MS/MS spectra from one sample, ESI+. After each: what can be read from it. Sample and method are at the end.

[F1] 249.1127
(249.113 100) C14H17O4+ (precursor)
(139.039 37) C7H7O3+
(123.081 27) C8H11O+
(165.055 25) C9H9O3+
(95.086 21) C7H11+
(231.102 16) C14H15O3+
(67.055 14) C5H7+
(79.055 11) C6H7+
(221.117 11) C13H17O3+
(133.101 10) C10H13+
(189.092 10) C12H13O2+
(161.097 10) C11H13O+
(84.960 9)
(127.039 9) C6H7O3+
(93.070 8) C7H9+
(145.102 8) C11H13+
(151.038 8)
(119.086 8) C9H11+
What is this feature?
Ion formula C14H17O4+; adduct and structure open. Eluted at 397 s.

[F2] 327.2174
(125.096 100) C8H13O+
(291.196 79) C18H27O3+
(309.207 41) C18H29O4+
(69.070 29) C5H9+
(137.096 29) C9H13O+
(273.185 25) C18H25O2+
(99.080 24) C6H11O+
(95.086 23) C7H11+
(81.070 21) C6H9+
(155.107 20) C9H15O2+
(107.086 20) C8H11+
(93.070 18) C7H9+
(97.065 16) C6H9O+
(85.029 15) C4H5O2+
(67.055 14) C5H7+
(109.101 13) C8H13+
(131.086 13) C10H11+
(81.034 13) C5H5O+
What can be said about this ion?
Ion formula C18H31O5+; adduct and structure open. Eluted at 400 s.

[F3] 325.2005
(113.060 100) C6H9O2+
(109.065 32) C7H9O+
(85.029 27) C4H5O2+
(289.181 24) C18H25O3+
(95.049 21) C6H7O+
(147.044 19) C9H7O2+
(123.081 19) C8H11O+
(235.132 19)
(217.123 17)
(271.169 16) C18H23O2+
(85.065 15) C5H9O+
(133.101 15) C10H13+
(307.191 14) C18H27O4+
(57.034 13) C3H5O+
(119.086 12) C9H11+
(161.097 11) C11H13O+
(284.129 10)
(127.039 10) C6H7O3+
Identity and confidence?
Ion formula C18H29O5+; adduct and structure open. Eluted at 404 s.

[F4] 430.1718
(127.039 100) C6H7O3+
(85.029 97) C4H5O2+
(105.019 45) C3H5O4+
(109.029 41) C6H5O2+
(97.029 40) C5H5O2+
(159.029 35) C6H7O5+
(145.050 33) C6H9O4+
(99.044 25) C5H7O2+
(69.034 21) C4H5O+
(87.008 20) C3H3O3+
(231.051 20) C9H11O7+
(81.034 18) C5H5O+
(118.087 16)
(108.045 11)
(55.018 10) C3H3O+
(129.018 9) C5H5O4+
(147.029 7) C5H7O5+
(73.029 6) C3H5O2+
What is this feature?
Ion formula C19H28NO10+; adduct and structure open. Eluted at 406 s.

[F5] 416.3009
(104.071 100) C4H10NO2+
(86.060 47) C4H8NO+
(87.044 24) C4H7O2+
(277.217 5)
(398.291 4) C22H40NO5+
(295.228 3) C18H31O3+
(69.034 3) C4H5O+
(380.279 3)
(216.183 2)
(74.097 2)
(226.181 2)
Best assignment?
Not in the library, but it fragments like 3-hydroxyhexadecanoyl GABA (CCCCCCCCCCCCCC(O)CC(=O)NCCCC(=O)O) offset by +58.0055 = +C2H2O2. So [M+H]+ of C22H41NO6. Treat the relationship as a lead only. Eluted at 403 s.

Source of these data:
Instrument: Q Exactive
Material: Tomato
Extract: methanol-water 1:1
Method: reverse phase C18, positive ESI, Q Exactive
Data set: Burger ingredients common human diet
